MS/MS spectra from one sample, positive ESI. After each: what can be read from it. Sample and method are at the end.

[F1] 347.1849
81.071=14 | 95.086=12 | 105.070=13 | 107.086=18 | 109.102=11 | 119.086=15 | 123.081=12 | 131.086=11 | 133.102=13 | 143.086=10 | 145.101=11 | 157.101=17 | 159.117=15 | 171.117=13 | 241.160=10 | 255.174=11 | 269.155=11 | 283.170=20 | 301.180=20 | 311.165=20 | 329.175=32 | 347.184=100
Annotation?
Not annotated. Elutes at 7.9 min.

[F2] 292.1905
79.055=14 [C6H7+] | 81.071=66 [C6H9+] | 93.070=5 [C7H9+] | 95.086=60 [C7H11+] | 107.086=35 [C8H11+] | 109.065=28 [C7H9O+] | 109.102=11 [C8H13+] | 124.112=4 [C8H14N+] | 125.060=3 [C7H9O2+] | 125.096=4 [C8H13O+] | 126.092=5 [C7H12NO+] | 135.081=8 [C9H11O+] | 152.107=6 [C9H14NO+] | 153.091=10 [C9H13O2+] | 155.107=7 [C9H15O2+] | 184.133=17 [C10H18NO2+] | 199.133=70 [C11H19O3+] | 215.127=8 | 232.169=5 | 256.206=4 | 274.183=4 | 292.190=100 [precursor]
Best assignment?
Ion formula C17H26NO3+; adduct and structure open. Elutes at 7.9 min.

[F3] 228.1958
81.070=39 [C6H9+] | 83.086=34 [C6H11+] | 93.070=13 [C7H9+] | 95.086=100 [C7H11+] | 97.065=9 [C6H9O+] | 97.102=27 [C7H13+] | 105.070=8 [C8H9+] | 107.086=7 [C8H11+] | 109.102=64 [C8H13+] | 111.081=10 [C7H11O+] | 119.086=18 [C9H11+] | 123.117=8 [C9H15+] | 133.101=23 [C10H13+] | 135.117=6 [C10H15+] | 137.096=8 | 147.117=12 [C11H15+] | 149.132=7 [C11H17+] | 151.148=10 [C11H19+] | 175.148=64 [C13H19+] | 193.159=25 [C13H21O+] | 211.169=7 [C13H23O2+] | 228.196=11 [precursor]
Annotation?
Ion formula C13H26NO2+; adduct and structure open. Likely class: Fatty Acyls. Elutes at 7.9 min.

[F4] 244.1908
81.071=9 [C6H9+] | 83.086=10 [C6H11+] | 93.070=8 [C7H9+] | 95.086=6 [C7H11+] | 97.065=5 [C6H9O+] | 107.086=7 [C8H11+] | 111.081=4 [C7H11O+] | 121.101=6 [C9H13+] | 135.117=4 [C10H15+] | 149.133=32 [C11H17+] | 159.117=6 [C12H15+] | 166.159=24 [C11H20N+] | 167.143=15 [C11H19O+] | 177.127=4 [C12H17O+] | 184.170=6 [C11H22NO+] | 194.154=10 [C12H20NO+] | 212.165=100 [C12H22NO2+]
Identity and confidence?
Ion C13H26NO3+, likely [M+H]+ of C13H25NO3; structure open. Likely class: Fatty Acyls. Elutes at 7.9 min.

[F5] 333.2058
81.071=24 [C6H9+] | 93.070=25 [C7H9+] | 95.086=25 [C7H11+] | 105.070=20 [C8H9+] | 107.086=37 [C8H11+] | 109.102=22 [C8H13+] | 119.086=24 [C9H11+] | 121.101=23 [C9H13+] | 123.081=21 [C8H11O+] | 133.101=22 [C10H13+] | 135.080=20 [C9H11O+] | 135.117=22 [C10H15+] | 145.101=26 [C11H13+] | 154.123=25 | 159.117=23 [C12H15+] | 171.117=30 [C13H15+] | 185.132=22 [C14H17+] | 287.201=21 [C19H27O2+] | 297.185=22 [C20H25O2+] | 315.159=29 | 315.196=42 [C20H27O3+] | 333.206=100 [precursor]
Which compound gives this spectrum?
Ion formula C20H29O4+; adduct and structure open. Elutes at 8.0 min.

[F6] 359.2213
91.058=33 | 93.071=11 [C7H9+] | 95.086=12 [C7H11+] | 111.081=16 [C7H11O+] | 115.087=22 | 148.097=17 | 149.100=11 | 155.086=11 [C12H11+] | 169.101=11 [C13H13+] | 171.117=15 [C13H15+] | 187.112=16 [C13H15O+] | 197.132=48 [C15H17+] | 199.112=11 [C14H15O+] | 211.149=14 [C16H19+] | 215.143=15 [C15H19O+] | 221.133=17 | 239.143=38 [C17H19O+] | 240.232=47 | 281.189=17 | 341.177=15 | 341.209=12 | 359.221=100 [precursor]
Identity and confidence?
Ion formula C22H31O4+; adduct and structure open. Elutes at 8.0 min.

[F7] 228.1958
81.070=41 [C6H9+] | 83.086=34 [C6H11+] | 91.055=6 [C7H7+] | 93.070=13 [C7H9+] | 95.086=100 [C7H11+] | 97.065=8 [C6H9O+] | 97.102=24 [C7H13+] | 105.070=7 [C8H9+] | 107.086=8 [C8H11+] | 109.102=61 [C8H13+] | 111.081=10 [C7H11O+] | 119.086=18 [C9H11+] | 123.117=8 [C9H15+] | 133.101=23 [C10H13+] | 137.096=7 | 147.117=12 [C11H15+] | 149.133=7 [C11H17+] | 151.148=10 [C11H19+] | 175.148=62 [C13H19+] | 193.159=24 [C13H21O+] | 211.169=7 [C13H23O2+] | 228.196=11 [precursor]
What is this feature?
Ion formula C13H26NO2+; adduct and structure open. Elutes at 8.0 min.

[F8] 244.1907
81.070=9 [C6H9+] | 83.086=11 [C6H11+] | 93.070=9 [C7H9+] | 95.086=7 [C7H11+] | 97.065=5 [C6H9O+] | 107.086=8 [C8H11+] | 109.101=6 [C8H13+] | 111.081=6 [C7H11O+] | 113.060=5 [C6H9O2+] | 114.063=5 | 121.101=7 [C9H13+] | 135.117=6 [C10H15+] | 149.133=33 [C11H17+] | 159.117=5 [C12H15+] | 166.159=23 [C11H20N+] | 167.143=15 [C11H19O+] | 184.170=6 [C11H22NO+] | 194.154=10 [C12H20NO+] | 212.164=100 [C12H22NO2+]
What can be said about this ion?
Ion C13H26NO3+, likely [M+H]+ of C13H25NO3; structure open. Likely class: Fatty Acyls. Elutes at 8.0 min.

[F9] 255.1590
93.070=10 [C7H9+] | 95.086=9 [C7H11+] | 107.086=5 [C8H11+] | 109.102=23 [C8H13+] | 111.081=5 [C7H11O+] | 121.102=4 [C9H13+] | 125.096=6 [C8H13O+] | 135.081=7 [C9H11O+] | 137.096=8 [C9H13O+] | 139.075=16 [C8H11O2+] | 145.101=4 [C11H13+] | 149.133=14 [C11H17+] | 151.148=12 [C11H19+] | 167.143=11 [C11H19O+] | 191.143=5 [C13H19O+] | 195.138=100 [C12H19O2+] | 255.159=10 [precursor]
What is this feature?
Ion formula C14H23O4+; adduct and structure open. Elutes at 8.1 min.

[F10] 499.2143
83.050=2 [C5H7O+] | 93.070=3 [C7H9+] | 95.086=3 [C7H11+] | 105.070=2 [C8H9+] | 115.076=4 [C6H11O2+] | 121.101=3 [C9H13+] | 195.063=12 [C8H12NaO4+] | 209.079=18 [C9H14NaO4+] | 213.074=6 [C8H14NaO5+] | 223.094=4 [C10H16NaO4+] | 227.089=14 [C9H16NaO5+] | 281.099=6 | 295.115=30 [C13H20NaO6+] | 299.111=2 [C12H20NaO7+] | 309.131=14 [C14H22NaO6+] | 313.126=17 [C13H22NaO7+] | 327.142=9 [C14H24NaO7+] | 381.151=7 | 395.166=11 | 399.163=5 [C17H28NaO9+] | 413.177=11 | 499.215=100 [precursor]
What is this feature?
Ion C22H36NaO11+, likely [M+Na]+ of C22H36O11; structure open. Elutes at 8.1 min.

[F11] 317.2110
81.071=30 [C6H9+] | 93.070=35 [C7H9+] | 95.086=47 [C7H11+] | 101.060=60 [C5H9O2+] | 107.086=42 [C8H11+] | 109.102=33 [C8H13+] | 111.044=61 [C6H7O2+] | 119.086=29 [C9H11+] | 129.055=51 [C6H9O3+] | 131.086=24 [C10H11+] | 133.101=31 [C10H13+] | 135.117=52 [C10H15+] | 145.101=30 [C11H13+] | 147.065=32 | 153.127=46 [C10H17O+] | 157.101=29 [C12H13+] | 171.117=25 [C13H15+] | 197.133=27 [C15H17+] | 257.190=63 | 299.165=32 | 299.201=100 [C20H27O2+] | 317.211=71 [precursor]
What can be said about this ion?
Ion formula C20H29O3+; adduct and structure open. Elutes at 8.1 min.

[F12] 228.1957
81.071=44 [C6H9+] | 83.086=34 [C6H11+] | 91.055=8 [C7H7+] | 93.070=15 [C7H9+] | 95.086=100 [C7H11+] | 97.065=9 [C6H9O+] | 97.102=24 [C7H13+] | 105.070=8 [C8H9+] | 107.086=8 [C8H11+] | 109.102=58 [C8H13+] | 111.081=9 [C7H11O+] | 119.086=19 [C9H11+] | 123.117=9 [C9H15+] | 128.071=10 [C6H10NO2+] | 133.101=24 [C10H13+] | 147.117=11 [C11H15+] | 149.133=8 [C11H17+] | 151.148=9 [C11H19+] | 175.148=58 [C13H19+] | 193.159=22 [C13H21O+] | 211.169=9 [C13H23O2+] | 228.196=31 [precursor]
Annotation?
Ion formula C13H26NO2+; adduct and structure open. Elutes at 8.1 min.

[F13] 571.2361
127.037=2 [C4H8NaO3+] | 154.123=3 | 172.133=3 | 195.063=19 [C8H12NaO4+] | 209.079=14 [C9H14NaO4+] | 213.074=13 [C8H14NaO5+] | 227.090=3 [C9H16NaO5+] | 281.099=20 | 295.115=29 [C13H20NaO6+] | 299.110=13 | 313.126=8 [C13H22NaO7+] | 367.137=5 [C16H24NaO8+] | 381.152=21 [C17H26NaO8+] | 385.146=6 | 399.162=9 | 467.188=11 | 471.188=2 [C22H31O11+] | 485.198=8 | 571.236=100 [precursor]
What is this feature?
Ion C25H40NaO13+, likely [M+Na]+ of C25H40O13; structure open. Elutes at 8.2 min.
Ranked candidates for C25H40O13 [M+Na]+: COC(=O)CC(C)OC(=O)CC(C)OC(=O)CC(C)OC(=O)CC(C)OC(=O)CC(C)OC(=O)CC(C)O (in silico): 0.08; CCC(O)C(=O)OC(CC)C(=O)OC(CC)C(=O)OC(CC)C(=O)OC(CC)C(=O)OC(CC)C(=O)OC: 0.05; none of these: 0.87

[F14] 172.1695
84.081=1 [C5H10N+] | 102.092=1 [C5H12NO+] | 109.102=5 [C8H13+] | 116.107=19 [C6H14NO+] | 128.071=2 | 130.159=19 [C8H20N+] | 154.123=1 | 155.107=1 | 172.170=100 [precursor]
Which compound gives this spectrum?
Ion C10H22NO+, likely [M+H]+ of C10H21NO; structure open. Elutes at 8.2 min.
Ranked candidates for C10H21NO [M+H]+: N,N-Dibutylacetamide, CCCCN(CCCC)C(C)=O: 0.14; none of these: 0.86

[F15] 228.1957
79.055=8 [C6H7+] | 81.071=36 [C6H9+] | 83.086=14 [C6H11+] | 84.081=6 [C5H10N+] | 91.055=8 [C7H7+] | 93.070=12 [C7H9+] | 95.086=57 [C7H11+] | 97.065=9 [C6H9O+] | 97.102=6 [C7H13+] | 105.070=10 [C8H9+] | 107.086=5 [C8H11+] | 109.102=17 [C8H13+] | 119.086=16 [C9H11+] | 128.071=11 [C6H10NO2+] | 133.101=17 [C10H13+] | 135.117=8 [C10H15+] | 161.132=23 [C12H17+] | 175.148=11 [C13H19+] | 179.143=8 [C12H19O+] | 196.170=28 [C12H22NO+] | 211.169=16 [C13H23O2+] | 228.196=100 [precursor]
What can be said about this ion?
Ion formula C13H26NO2+; adduct and structure open. Elutes at 8.2 min.

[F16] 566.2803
83.050=79 [C5H7O+] | 87.045=54 [C4H7O2+] | 101.060=27 [C5H9O2+] | 105.055=8 [C4H9O3+] | 130.086=8 | 155.070=100 [C8H11O3+] | 169.086=31 [C9H13O3+] | 173.081=21 [C8H13O4+] | 187.097=8 [C9H15O4+] | 191.091=19 [C8H15O5+] | 241.107=7 [C12H17O5+] | 255.122=5 | 259.118=24 [C12H19O6+] | 273.132=12 | 277.129=9 [C12H21O7+] | 291.143=5 | 345.155=7 [C16H25O8+] | 359.170=6 [C17H27O8+] | 377.180=6
Annotation?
Ion C25H44NO13+, likely [M+NH4]+ of C25H40O13; structure open. Likely class: Carboxylic acids and derivatives. Elutes at 8.3 min.

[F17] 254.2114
79.055=7 [C6H7+] | 81.070=20 [C6H9+] | 83.086=15 [C6H11+] | 93.070=13 [C7H9+] | 95.086=36 [C7H11+] | 97.065=7 [C6H9O+] | 97.102=11 [C7H13+] | 107.086=12 [C8H11+] | 109.101=29 [C8H13+] | 121.101=22 [C9H13+] | 124.112=9 [C8H14N+] | 135.117=21 [C10H15+] | 138.128=16 [C9H16N+] | 149.132=7 [C11H17+] | 152.143=19 [C10H18N+] | 166.159=11 [C11H20N+] | 191.179=17 [C14H23+] | 208.206=45 [C14H26N+] | 209.190=10 [C14H25O+] | 226.217=9 [C14H28NO+] | 236.201=15 [C15H26NO+] | 254.212=100 [precursor]
Best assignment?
Ion formula C15H28NO2+; adduct and structure open. Elutes at 8.3 min.

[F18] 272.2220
81.070=8 [C6H9+] | 83.086=5 [C6H11+] | 93.070=4 [C7H9+] | 95.086=14 [C7H11+] | 97.102=4 [C7H13+] | 107.086=4 [C8H11+] | 109.101=12 [C8H13+] | 121.101=9 [C9H13+] | 135.117=10 [C10H15+] | 138.128=6 [C9H16N+] | 152.143=8 [C10H18N+] | 166.159=4 [C11H20N+] | 191.179=8 [C14H23+] | 195.138=4 [C12H19O2+] | 208.206=23 [C14H26N+] | 209.190=5 [C14H25O+] | 226.216=5 [C14H28NO+] | 236.201=10 [C15H26NO+] | 254.211=100 [C15H28NO2+]
Identity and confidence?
Ion C15H30NO3+, likely [M+H]+ of C15H29NO3; structure open. Elutes at 8.3 min.
Ranked candidates for C15H29NO3 [M+H]+: 15-amino-15-oxopentadecanoic acid, NC(=O)CCCCCCCCCCCCCC(=O)O (in silico): 0.16; none of these: 0.84

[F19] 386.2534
87.045=37 [C4H7O2+] | 121.065=34 [C8H9O+] | 163.075=12 [C10H11O2+] | 177.127=53 [C12H17O+] | 207.102=100 [C12H15O3+] | 263.164=19 | 313.164=13 [C16H25O6+]
Which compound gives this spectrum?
Ion formula C20H36NO6+; adduct and structure open. Elutes at 8.3 min.

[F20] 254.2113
81.071=22 [C6H9+] | 83.086=13 [C6H11+] | 93.070=12 [C7H9+] | 95.086=34 [C7H11+] | 97.102=11 [C7H13+] | 107.086=11 [C8H11+] | 109.102=27 [C8H13+] | 121.101=21 [C9H13+] | 123.117=6 [C9H15+] | 124.112=10 [C8H14N+] | 135.117=20 [C10H15+] | 138.128=16 [C9H16N+] | 149.132=7 [C11H17+] | 152.143=19 [C10H18N+] | 166.159=10 [C11H20N+] | 191.180=16 [C14H23+] | 208.206=49 [C14H26N+] | 209.190=8 [C14H25O+] | 218.190=9 [C15H24N+] | 226.217=8 [C14H28NO+] | 236.201=14 | 254.212=100 [precursor]
Annotation?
Ion formula C15H28NO2+; adduct and structure open. Elutes at 8.4 min.

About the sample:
Source given for the study: environmental samples
MS platform: Q Exactive
Preparation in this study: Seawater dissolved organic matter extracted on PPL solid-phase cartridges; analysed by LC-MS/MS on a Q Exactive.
Setting: coastal survey (MBHUI)
Material: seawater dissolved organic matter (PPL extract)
Extract: PPL solid phase extraction
Study: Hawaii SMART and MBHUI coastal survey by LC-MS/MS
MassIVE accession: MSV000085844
